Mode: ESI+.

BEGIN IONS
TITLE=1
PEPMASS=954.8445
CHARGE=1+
315.268 3 C22H35O+
339.289 2 C21H39O3+
341.304 2 C21H41O3+
577.515 7
599.500 9 C39H67O4+
601.515 5 C39H69O4+
603.531 9 C39H71O4+
605.546 27 C39H73O4+
607.560 5
608.566 10
609.569 9
627.531 13 C41H71O4+
629.546 6 C41H73O4+
631.562 9 C41H75O4+
651.529 2
652.533 5
653.545 25
655.561 32
657.577 22
659.593 3 C43H79O4+
681.577 11
919.806 5 C61H107O5+ (H2O + NH3 lost)
933.782 21
937.814 40
951.821 3
954.839 100 precursor
END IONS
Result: Precursor ion composition C61H112NO6+; no structure assigned. Elutes at 640 s.

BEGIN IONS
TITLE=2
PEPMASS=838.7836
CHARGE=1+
523.469 2 C33H63O4+
537.484 16 C34H65O4+
551.500 27 C35H67O4+
565.516 58 C36H69O4+
579.530 12
593.547 3 C38H73O4+
606.550 4
629.547 21
631.561 36
838.781 100 precursor
END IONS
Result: [M+NH4]+ of TG 49:0, C52H100O6 (rule-based lipid annotation). Sum composition; the individual chains are not resolved. Elutes at 639 s.

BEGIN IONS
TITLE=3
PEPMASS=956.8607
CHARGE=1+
573.485 10 C37H65O4+
575.501 12 C37H67O4+
601.516 40 C39H69O4+
603.532 14 C39H71O4+
605.549 3 C39H73O4+
629.547 34 C41H73O4+
630.552 2
631.564 12 C41H75O4+
632.568 2
633.580 3 C41H77O4+
634.583 3
655.563 10 C43H75O4+
657.577 55
659.593 55 C43H79O4+
683.594 15 C45H79O4+
685.610 12 C45H81O4+
921.824 4 C61H109O5+ (H2O + NH3 lost)
939.834 28 C61H111O6+ (NH3 lost)
953.831 3
956.858 100 precursor
END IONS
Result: triacylglycerol; TG 58:4; C61H110O6; [M+NH4]+. Sum composition; the individual chains are not resolved. Elutes at 650 s.

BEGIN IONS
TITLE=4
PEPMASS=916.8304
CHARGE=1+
589.515 21 C38H69O4+
591.531 9
593.547 4 C38H73O4+
601.514 65
603.529 55
615.531 19 C40H71O4+
617.545 93
619.560 65
629.546 20 C41H73O4+
631.561 9
643.561 6
899.800 23
913.927 4
914.809 7
916.823 100 precursor
END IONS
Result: Level 3: TG 55:3 | C58H106O6 | [M+NH4]+. Elutes at 640 s.

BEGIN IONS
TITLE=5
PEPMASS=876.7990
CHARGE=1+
263.238 4 C18H31O+
551.502 4 C35H67O4+
575.500 77 C37H67O4+
577.514 91
579.530 64
603.530 100
605.546 14
838.786 4 C52H104NO6+ (C3H2 lost)
859.771 8 C55H103O6+ (NH3 lost)
874.024 5
876.796 80 precursor
END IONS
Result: Level 3: TG 52:2 | C55H102O6 | [M+NH4]+. Sum composition; the individual chains are not resolved. Elutes at 639 s.

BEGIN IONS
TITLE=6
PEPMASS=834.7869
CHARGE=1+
184.071 4
217.017 44
411.047 4
537.522 29 C35H69O3+
549.504 4
561.522 31 C37H69O3+
563.536 100 C37H71O3+
575.506 11
817.761 7 C53H101O5+ (NH3 lost)
834.785 17 precursor
END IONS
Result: Ion formula probably C53H104NO5+. Elutes at 644 s.

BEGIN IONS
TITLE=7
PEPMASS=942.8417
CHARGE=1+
577.515 4
599.500 5 C39H67O4+
603.532 18 C39H71O4+
605.547 33 C39H73O4+
615.531 3 C40H71O4+
617.550 3 C40H73O4+
619.563 4 C40H75O4+
627.534 5 C41H71O4+
629.549 3 C41H73O4+
631.563 5 C41H75O4+
641.550 3 C42H73O4+
643.563 7 C42H75O4+
645.578 15 C42H77O4+
921.756 4
921.847 52
925.814 11
942.845 100 precursor
END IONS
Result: [M+NH4]+ of TG 57:4, C60H108O6 (rule-based lipid annotation). Only the total of carbons and double bonds is known. Elutes at 645 s.

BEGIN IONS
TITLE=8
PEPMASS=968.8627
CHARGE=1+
573.484 4 C37H65O4+
575.498 5
597.488 2 C39H65O4+
599.502 2 C39H67O4+
601.516 16 C39H69O4+
603.531 4 C39H71O4+
619.560 8
621.579 4 C40H77O4+
625.515 2 C41H69O4+
629.547 13 C41H73O4+
631.565 4 C41H75O4+
647.592 5
653.547 7 C43H73O4+
655.561 5
657.578 24 C43H77O4+
659.595 27 C43H79O4+
667.562 4 C44H75O4+
669.577 4
671.591 3
673.609 2 C44H81O4+
683.592 6
685.606 6
883.767 6
910.787 3 C58H104NO6+ (C4H10 lost)
939.833 5 C61H111O6+ (CH3N lost)
951.833 10 C62H111O6+ (NH3 lost)
956.858 11
968.859 100 precursor
END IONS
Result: The ion is C62H114NO6+. Likely class: Glycerolipids. Estimated probability 0.95. Elutes at 650 s.

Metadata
Sample origin: Rattus norvegicus
Preparation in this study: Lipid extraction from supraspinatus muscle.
Sample: health: rotator cuff tear; material: supraspinatus muscle; setting: right shoulder; time: 60 days after surgery
Study: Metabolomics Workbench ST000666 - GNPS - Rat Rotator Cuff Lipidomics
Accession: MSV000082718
